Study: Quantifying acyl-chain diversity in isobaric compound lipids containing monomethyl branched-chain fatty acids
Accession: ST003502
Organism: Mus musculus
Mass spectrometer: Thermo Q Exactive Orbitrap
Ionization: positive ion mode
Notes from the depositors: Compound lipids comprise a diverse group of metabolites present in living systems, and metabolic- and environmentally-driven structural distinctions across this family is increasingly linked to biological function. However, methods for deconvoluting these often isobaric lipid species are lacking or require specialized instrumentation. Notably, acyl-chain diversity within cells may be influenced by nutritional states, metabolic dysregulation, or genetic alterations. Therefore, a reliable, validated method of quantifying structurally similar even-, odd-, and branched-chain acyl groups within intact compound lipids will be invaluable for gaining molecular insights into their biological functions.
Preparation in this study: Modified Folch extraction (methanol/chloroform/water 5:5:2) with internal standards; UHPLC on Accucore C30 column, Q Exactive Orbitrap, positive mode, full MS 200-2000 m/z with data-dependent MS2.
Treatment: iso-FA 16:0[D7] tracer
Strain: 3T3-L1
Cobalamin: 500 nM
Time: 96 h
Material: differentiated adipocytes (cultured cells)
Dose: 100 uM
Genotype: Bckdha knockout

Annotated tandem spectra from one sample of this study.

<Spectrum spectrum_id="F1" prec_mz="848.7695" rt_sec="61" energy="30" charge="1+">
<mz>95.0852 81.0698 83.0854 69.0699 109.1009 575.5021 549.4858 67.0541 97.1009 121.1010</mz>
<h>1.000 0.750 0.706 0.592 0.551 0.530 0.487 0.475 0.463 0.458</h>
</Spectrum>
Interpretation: Level 3: TG 50:2 | C53H98O6 | [M+NH4]+. Only the total of carbons and double bonds is known.
Assigned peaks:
575.5021 C37H67O4+
549.4858 C35H65O4+
121.1010 C9H13+
109.1009 C8H13+
97.1009 C7H13+
95.0852 C7H11+
83.0854 C6H11+
81.0698 C6H9+
69.0699 C5H9+
67.0541 C5H7+

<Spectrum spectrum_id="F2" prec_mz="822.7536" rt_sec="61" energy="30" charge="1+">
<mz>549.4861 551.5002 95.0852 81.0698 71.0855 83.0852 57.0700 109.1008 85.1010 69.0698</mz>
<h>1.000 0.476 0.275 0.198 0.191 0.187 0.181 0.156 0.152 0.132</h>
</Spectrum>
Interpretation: triacylglycerol; TG 48:1; C51H96O6; [M+NH4]+.
Assigned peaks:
551.5002 C35H67O4+
549.4861 C35H65O4+
109.1008 C8H13+
95.0852 C7H11+
85.1010 C6H13+
83.0852 C6H11+
81.0698 C6H9+
71.0855 C5H11+
69.0698 C5H9+
57.0700 C4H9+

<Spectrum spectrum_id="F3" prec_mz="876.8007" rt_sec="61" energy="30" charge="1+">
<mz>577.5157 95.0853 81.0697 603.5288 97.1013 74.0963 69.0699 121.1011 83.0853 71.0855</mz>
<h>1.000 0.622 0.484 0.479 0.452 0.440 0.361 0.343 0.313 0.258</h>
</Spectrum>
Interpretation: Composition C55H106NO6+; not identified further. Likely class: Glycerolipids. Estimated probability 1.00.
Assigned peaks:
577.5157 C37H69O4+
121.1011 C9H13+
97.1013 C7H13+
95.0853 C7H11+
83.0853 C6H11+
81.0697 C6H9+
71.0855 C5H11+
69.0699 C5H9+

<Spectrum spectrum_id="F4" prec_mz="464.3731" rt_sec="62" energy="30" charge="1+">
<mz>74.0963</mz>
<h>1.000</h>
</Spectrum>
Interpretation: Best ion formula, uncertain: C28H50NO4+. Estimated probability 0.78.
Assigned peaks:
74.0963 C4H12N+

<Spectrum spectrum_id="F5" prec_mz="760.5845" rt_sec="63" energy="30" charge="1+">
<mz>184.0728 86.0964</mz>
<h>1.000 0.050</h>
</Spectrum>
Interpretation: PC 34:1, C42H82NO8P, [M+H]+; phosphatidylcholine by its class-specific fragments.
Assigned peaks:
184.0728 C5H15NO4P+
86.0964 C5H12N+

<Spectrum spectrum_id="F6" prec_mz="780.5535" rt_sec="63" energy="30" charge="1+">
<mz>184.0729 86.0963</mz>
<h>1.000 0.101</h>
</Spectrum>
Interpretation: C44H79NO8P+; most likely C44H78NO8P as [M+H]+. No structure assigned. Likely class: Glycerophospholipids. Estimated probability 1.00.
Assigned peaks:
184.0729 C5H15NO4P+
86.0963 C5H12N+

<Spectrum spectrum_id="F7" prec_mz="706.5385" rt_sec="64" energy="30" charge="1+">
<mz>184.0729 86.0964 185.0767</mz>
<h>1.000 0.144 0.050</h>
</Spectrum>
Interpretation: Fragments are those of a phosphatidylcholine. Mass fits PC 30:0, C38H76NO8P, as [M+H]+.
Assigned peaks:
184.0729 C5H15NO4P+
86.0964 C5H12N+

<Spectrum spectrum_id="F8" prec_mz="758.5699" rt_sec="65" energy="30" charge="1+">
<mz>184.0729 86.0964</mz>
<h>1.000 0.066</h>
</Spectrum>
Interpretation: Level 3: PC 34:2 | C42H80NO8P | [M+H]+. Only the total of carbons and double bonds is known.
Assigned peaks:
184.0729 C5H15NO4P+
86.0964 C5H12N+

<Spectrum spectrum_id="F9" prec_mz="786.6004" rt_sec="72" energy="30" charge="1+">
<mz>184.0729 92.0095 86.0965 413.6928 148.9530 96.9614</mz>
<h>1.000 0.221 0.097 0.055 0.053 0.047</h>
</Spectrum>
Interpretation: Lipid: PC 36:2 (C44H84NO8P, [M+H]+).
Assigned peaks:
184.0729 C5H15NO4P+
86.0965 C5H12N+

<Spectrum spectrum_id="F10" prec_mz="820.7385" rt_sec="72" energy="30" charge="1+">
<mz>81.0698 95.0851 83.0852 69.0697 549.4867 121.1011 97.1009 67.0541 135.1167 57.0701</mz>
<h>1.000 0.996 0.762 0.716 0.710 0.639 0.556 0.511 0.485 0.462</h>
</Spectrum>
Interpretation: triacylglycerol; TG 48:2; C51H94O6; [M+NH4]+.
Assigned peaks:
549.4867 C35H65O4+
135.1167 C10H15+
121.1011 C9H13+
97.1009 C7H13+
95.0851 C7H11+
83.0852 C6H11+
81.0698 C6H9+
69.0697 C5H9+
67.0541 C5H7+
57.0701 C4H9+

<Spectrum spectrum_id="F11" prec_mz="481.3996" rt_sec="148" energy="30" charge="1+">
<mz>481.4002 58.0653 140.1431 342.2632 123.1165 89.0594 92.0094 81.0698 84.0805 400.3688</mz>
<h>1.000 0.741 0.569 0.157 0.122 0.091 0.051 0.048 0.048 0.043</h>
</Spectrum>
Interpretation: [M+H]+ of Bis(2,2,6,6-tetramethyl-4-piperidyl)sebacate (C28H52N2O4); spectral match. CC1(C)CC(OC(=O)CCCCCCCCC(=O)OC2CC(C)(C)NC(C)(C)C2)CC(C)(C)N1. Class: Lipids and lipid-like molecules > Fatty Acyls.
Assigned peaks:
481.4002 C28H53N2O4+ precursor
342.2632 C19H36NO4+ from *OC(=O)CCCCCCCCC(=O)OC1CC(C)(C)NC(C)(C)C1
140.1431 C9H18N+ from *C1CC(C)(C)NC(C)(C)C1
123.1165 C9H15+
84.0805 C5H10N+ tetrahydropyridinium (piperidine type)
81.0698 C6H9+
58.0653 C3H8N+

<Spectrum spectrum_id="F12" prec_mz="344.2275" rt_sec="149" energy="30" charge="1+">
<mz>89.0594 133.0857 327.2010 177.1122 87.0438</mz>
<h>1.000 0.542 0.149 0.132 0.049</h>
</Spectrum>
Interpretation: C14H30O8, seen as [M+NH4]+; assigned to heptaethylene glycol, OCCOCCOCCOCCOCCOCCOCCO. Likely class: Organooxygen compounds. Estimated probability 0.95.
Candidates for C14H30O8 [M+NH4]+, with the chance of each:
95% heptaethylene glycol, OCCOCCOCCOCCOCCOCCOCCO
5% not listed
Assigned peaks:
327.2010 C14H31O8+ (NH3 lost)
177.1122 C8H17O4+ from *CCOCCOCCOCCO
133.0857 C6H13O3+ from *CCOCCOCCO
89.0594 C4H9O2+ from *CCOCCO
87.0438 C4H7O2+

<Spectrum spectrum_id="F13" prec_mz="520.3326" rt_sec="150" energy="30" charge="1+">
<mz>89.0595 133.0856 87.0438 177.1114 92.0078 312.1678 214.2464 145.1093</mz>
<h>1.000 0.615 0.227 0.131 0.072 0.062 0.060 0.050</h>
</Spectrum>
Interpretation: C22H46O12, seen as [M+NH4]+; assigned to undecaethylene glycol, OCCOCCOCCOCCOCCOCCOCCOCCOCCOCCOCCO. Likely class: Organooxygen compounds. Estimated probability 0.95.
Candidates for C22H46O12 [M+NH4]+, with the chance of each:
95% undecaethylene glycol, OCCOCCOCCOCCOCCOCCOCCOCCOCCOCCOCCO
5% not listed
Assigned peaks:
177.1114 C8H17O4+ from *CCOCCOCCOCCO
133.0856 C6H13O3+ from *CCOCCOCCO
89.0595 C4H9O2+ from *CCOCCO
87.0438 C4H7O2+

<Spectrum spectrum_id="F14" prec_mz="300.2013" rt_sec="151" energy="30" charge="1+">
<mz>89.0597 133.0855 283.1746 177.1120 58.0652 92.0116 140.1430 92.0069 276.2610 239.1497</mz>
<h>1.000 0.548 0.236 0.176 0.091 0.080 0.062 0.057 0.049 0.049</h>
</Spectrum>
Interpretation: C12H26O7, seen as [M+NH4]+; assigned to Hexaethylene glycol, OCCOCCOCCOCCOCCOCCO. Likely class: Organooxygen compounds. Estimated probability 0.92.
Candidates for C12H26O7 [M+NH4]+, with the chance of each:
92% Hexaethylene glycol, OCCOCCOCCOCCOCCOCCO
8% not listed
Assigned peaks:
283.1746 C12H27O7+ (NH3 lost)
133.0855 C6H13O3+ from *CCOCCOCCO
89.0597 C4H9O2+ from *CCOCCO

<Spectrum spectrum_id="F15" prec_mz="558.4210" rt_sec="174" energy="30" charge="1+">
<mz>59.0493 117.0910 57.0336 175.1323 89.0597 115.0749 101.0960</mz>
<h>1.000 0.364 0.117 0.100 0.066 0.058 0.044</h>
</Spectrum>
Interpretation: C27H56O10, seen as [M+NH4]+; assigned to PPG (9), CC(O)COC(C)COC(C)COC(C)COC(C)COC(C)COC(C)COC(C)COC(C)CO. Likely class: Organooxygen compounds. Estimated probability 0.96.
Candidates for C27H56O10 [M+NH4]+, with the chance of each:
96% PPG (9), CC(O)COC(C)COC(C)COC(C)COC(C)COC(C)COC(C)COC(C)COC(C)CO
4% not listed
Assigned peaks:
175.1323 C9H19O3+
117.0910 C6H13O2+
115.0749 C6H11O2+
101.0960 C6H13O+
89.0597 C4H9O2+ from *COC(C)CO
59.0493 C3H7O+
57.0336 C3H5O+

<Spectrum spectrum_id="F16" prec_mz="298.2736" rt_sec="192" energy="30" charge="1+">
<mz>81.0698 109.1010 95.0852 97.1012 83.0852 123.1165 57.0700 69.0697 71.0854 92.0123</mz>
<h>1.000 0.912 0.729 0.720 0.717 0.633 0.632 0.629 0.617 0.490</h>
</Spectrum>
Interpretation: Composition C18H36NO2+; not identified further. Estimated probability 1.00.
Assigned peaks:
123.1165 C9H15+ (C9H21NO2 lost)
109.1010 C8H13+ (C10H23NO2 lost)
97.1012 C7H13+
95.0852 C7H11+
83.0852 C6H11+
81.0698 C6H9+
71.0854 C5H11+
69.0697 C5H9+
57.0700 C4H9+

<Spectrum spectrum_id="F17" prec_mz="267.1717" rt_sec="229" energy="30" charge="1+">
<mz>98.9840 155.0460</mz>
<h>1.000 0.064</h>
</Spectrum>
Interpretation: C12H27O4P, seen as [M+H]+; assigned to Tributyl phosphate, CCCCOP(=O)(OCCCC)OCCCC. Likely class: Organic phosphoric acids and derivatives. Estimated probability 0.91.
Candidates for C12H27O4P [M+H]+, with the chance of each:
91% Tributyl phosphate, CCCCOP(=O)(OCCCC)OCCCC
9% not listed
Assigned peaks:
155.0460 C4H12O4P+ (C8H16 lost)
98.9840 H4O4P+ (C12H24 lost)

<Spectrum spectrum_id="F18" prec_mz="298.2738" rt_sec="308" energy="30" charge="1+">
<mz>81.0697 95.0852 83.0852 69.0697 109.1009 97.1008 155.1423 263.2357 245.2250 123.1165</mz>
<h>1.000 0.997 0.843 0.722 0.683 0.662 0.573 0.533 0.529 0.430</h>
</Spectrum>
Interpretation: Composition C18H36NO2+; not identified further. Estimated probability 1.00.
Assigned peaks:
263.2357 C18H31O+ (H2O + NH3 lost)
245.2250 C18H29+ (2 H2O + NH3 lost)
155.1423 C10H19O+ (C8H17NO lost)
123.1165 C9H15+ (C9H21NO2 lost)
109.1009 C8H13+ (C10H23NO2 lost)
97.1008 C7H13+
95.0852 C7H11+
83.0852 C6H11+
81.0697 C6H9+
69.0697 C5H9+

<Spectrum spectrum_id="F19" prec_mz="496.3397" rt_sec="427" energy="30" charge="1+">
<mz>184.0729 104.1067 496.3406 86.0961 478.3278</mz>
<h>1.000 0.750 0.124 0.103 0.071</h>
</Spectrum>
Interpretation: LPC 16:0, C24H50NO7P, [M+H]+; lysophosphatidylcholine by its class-specific fragments.
Assigned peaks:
496.3406 C24H51NO7P+ precursor
478.3278 C24H49NO6P+ (H2O lost)
184.0729 C5H15NO4P+
104.1067 C5H14NO+
86.0961 C5H12N+

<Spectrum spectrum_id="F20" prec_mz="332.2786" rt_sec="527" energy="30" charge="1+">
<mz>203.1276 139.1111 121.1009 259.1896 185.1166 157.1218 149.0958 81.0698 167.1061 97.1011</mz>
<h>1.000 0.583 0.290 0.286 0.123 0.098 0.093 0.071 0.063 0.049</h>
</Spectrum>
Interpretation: C18H34O4, seen as [M+NH4]+; assigned to Dibutyl sebacate, CCCCOC(=O)CCCCCCCCC(=O)OCCCC. Likely class: Fatty Acyls. Estimated probability 0.93.
Candidates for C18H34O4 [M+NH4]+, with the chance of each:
93% Dibutyl sebacate, CCCCOC(=O)CCCCCCCCC(=O)OCCCC
7% not listed
Assigned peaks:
259.1896 C14H27O4+ from *OC(=O)CCCCCCCCC(=O)OCCCC
203.1276 C10H19O4+ (C8H19N lost)
167.1061 C10H15O2+ (C8H23NO2 lost)
157.1218 C9H17O2+ from *CCCCC(=O)OCCCC
149.0958 C10H13O+ (C8H25NO3 lost)
139.1111 C9H15O+ (C9H23NO3 lost)
121.1009 C9H13+
97.1011 C7H13+
81.0698 C6H9+

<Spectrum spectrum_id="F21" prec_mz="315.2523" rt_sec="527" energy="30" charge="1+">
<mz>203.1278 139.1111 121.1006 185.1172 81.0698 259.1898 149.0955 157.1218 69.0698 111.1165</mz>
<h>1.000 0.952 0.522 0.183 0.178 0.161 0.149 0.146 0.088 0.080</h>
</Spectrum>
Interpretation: Level 2: Dibutyl sebacate | C18H34O4 | [M+H]+ | O=C(CCCCCCCCC(=O)OCCCC)OCCCC. (Lipids and lipid-like molecules / Fatty Acyls).
Assigned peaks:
259.1898 C14H27O4+ from *OC(=O)CCCCCCCCC(=O)OCCCC
203.1278 C10H19O4+ (C8H16 lost)
185.1172 C10H17O3+ (C8H18O lost)
157.1218 C9H17O2+ from *CCCCC(=O)OCCCC
149.0955 C10H13O+ (C8H22O3 lost)
139.1111 C9H15O+ (C9H20O3 lost)
121.1006 C9H13+ (C9H22O4 lost)
111.1165 C8H15+
81.0698 C6H9+
69.0698 C5H9+

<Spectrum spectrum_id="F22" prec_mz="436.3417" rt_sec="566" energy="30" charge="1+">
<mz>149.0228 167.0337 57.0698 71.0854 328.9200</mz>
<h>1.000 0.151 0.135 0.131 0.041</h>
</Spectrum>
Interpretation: C26H46NO4+; most likely C26H42O4 as [M+NH4]+. No structure assigned. Likely class: Benzene and substituted derivatives. Estimated probability 0.91.
Candidates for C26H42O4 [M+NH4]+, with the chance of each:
11% Dinonyl phthalate, CCCCCCCCCOC(=O)c1ccccc1C(=O)OCCCCCCCCC
5% Octyl decyl phthalate, CCCCCCCCCCOC(=O)c1ccccc1C(=O)OCCCCCCCC
4% 1-O-heptyl 2-O-undecyl benzene-1,2-dicarboxylate, CCCCCCCCCCCOC(=O)c1ccccc1C(=O)OCCCCCCC
3% bis(2-ethylheptyl) benzene-1,2-dicarboxylate, CCCCCC(CC)COC(=O)c1ccccc1C(=O)OCC(CC)CCCCC
77% not listed
Assigned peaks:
167.0337 C8H7O4+
149.0228 C8H5O3+
71.0854 C5H11+
57.0698 C4H9+

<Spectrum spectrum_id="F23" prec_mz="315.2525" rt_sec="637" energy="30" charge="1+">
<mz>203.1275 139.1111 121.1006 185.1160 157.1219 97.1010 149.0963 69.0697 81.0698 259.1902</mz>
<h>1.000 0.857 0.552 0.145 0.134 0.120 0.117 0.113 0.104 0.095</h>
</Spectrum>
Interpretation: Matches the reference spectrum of Dibutyl sebacate. Formula C18H34O4, ion [M+H]+, structure CCCCOC(=O)CCCCCCCCC(=O)OCCCC. Class: Fatty Acyls.
Assigned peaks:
259.1902 C14H27O4+ from *OC(=O)CCCCCCCCC(=O)OCCCC
203.1275 C10H19O4+ (C8H16 lost)
185.1160 C10H17O3+ (C8H18O lost)
157.1219 C9H17O2+ from *CCCCC(=O)OCCCC
149.0963 C10H13O+ (C8H22O3 lost)
139.1111 C9H15O+ (C9H20O3 lost)
121.1006 C9H13+ (C9H22O4 lost)
97.1010 C7H13+
81.0698 C6H9+
69.0697 C5H9+

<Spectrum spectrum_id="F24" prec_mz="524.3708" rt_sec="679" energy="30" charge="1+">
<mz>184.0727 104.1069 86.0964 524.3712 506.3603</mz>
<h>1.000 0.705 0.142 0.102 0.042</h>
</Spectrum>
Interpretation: lysophosphatidylcholine; LPC 18:0; C26H54NO7P; [M+H]+.
Assigned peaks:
524.3712 C26H55NO7P+ precursor
506.3603 C26H53NO6P+ (H2O lost)
184.0727 C5H15NO4P+
104.1069 C5H14NO+
86.0964 C5H12N+

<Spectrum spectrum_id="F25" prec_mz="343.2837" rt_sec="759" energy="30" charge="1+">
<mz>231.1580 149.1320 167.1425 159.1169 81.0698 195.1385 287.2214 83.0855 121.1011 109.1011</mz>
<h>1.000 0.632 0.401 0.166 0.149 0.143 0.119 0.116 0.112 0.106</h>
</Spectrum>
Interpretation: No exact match. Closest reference: Dibutyl sebacate, CCCCOC(=O)CCCCCCCCC(=O)OCCCC ([M+H]+ 315.2530), shifted by +28.0313 (+C2H4). Ion C20H39O4+, neutral C20H38O4. The formula is firmer than the structure.
Assigned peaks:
287.2214 C16H31O4+ (C4H8 lost)
231.1580 C12H23O4+ (C8H16 lost)
167.1425 C11H19O+ (C9H20O3 lost)
159.1169 C12H15+ (C8H24O4 lost)
149.1320 C11H17+ (C9H22O4 lost)
121.1011 C9H13+
109.1011 C8H13+
83.0855 C6H11+
81.0698 C6H9+

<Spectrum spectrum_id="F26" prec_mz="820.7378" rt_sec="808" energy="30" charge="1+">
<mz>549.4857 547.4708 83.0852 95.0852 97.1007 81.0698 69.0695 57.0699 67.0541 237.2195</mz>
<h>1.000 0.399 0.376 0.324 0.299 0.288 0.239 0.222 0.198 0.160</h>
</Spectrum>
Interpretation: triacylglycerol; TG 48:2; C51H94O6; [M+NH4]+.
Assigned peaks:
549.4857 C35H65O4+
547.4708 C35H63O4+
97.1007 C7H13+
95.0852 C7H11+
83.0852 C6H11+
81.0698 C6H9+
69.0695 C5H9+
67.0541 C5H7+
57.0699 C4H9+

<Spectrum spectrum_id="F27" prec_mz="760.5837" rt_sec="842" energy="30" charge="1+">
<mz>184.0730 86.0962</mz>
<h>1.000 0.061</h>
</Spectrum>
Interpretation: Fragments are those of a phosphatidylcholine. Mass fits PC 34:1, C42H82NO8P, as [M+H]+.
Assigned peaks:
184.0730 C5H15NO4P+
86.0962 C5H12N+

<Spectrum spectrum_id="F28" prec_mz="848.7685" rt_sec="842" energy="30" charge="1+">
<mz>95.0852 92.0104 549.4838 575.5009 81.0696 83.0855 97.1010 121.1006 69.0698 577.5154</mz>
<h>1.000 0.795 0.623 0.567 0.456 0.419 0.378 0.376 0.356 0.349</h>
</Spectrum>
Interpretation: [M+NH4]+ of TG 50:2, C53H98O6 (rule-based lipid annotation).
Assigned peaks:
577.5154 C37H69O4+
575.5009 C37H67O4+
121.1006 C9H13+
97.1010 C7H13+
95.0852 C7H11+
83.0855 C6H11+
81.0696 C6H9+
69.0698 C5H9+

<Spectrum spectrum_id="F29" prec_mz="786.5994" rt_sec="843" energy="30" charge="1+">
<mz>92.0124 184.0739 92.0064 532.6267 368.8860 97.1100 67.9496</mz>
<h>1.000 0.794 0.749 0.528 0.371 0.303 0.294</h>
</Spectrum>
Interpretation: PC 36:2, C44H84NO8P, [M+H]+; phosphatidylcholine by its class-specific fragments.

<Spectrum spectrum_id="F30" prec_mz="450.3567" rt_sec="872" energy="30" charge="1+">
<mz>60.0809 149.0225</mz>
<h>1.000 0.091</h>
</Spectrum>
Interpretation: Composition C27H48NO4+; not identified further. Estimated probability 0.97.
Assigned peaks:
149.0225 C8H5O3+
60.0809 C3H10N+
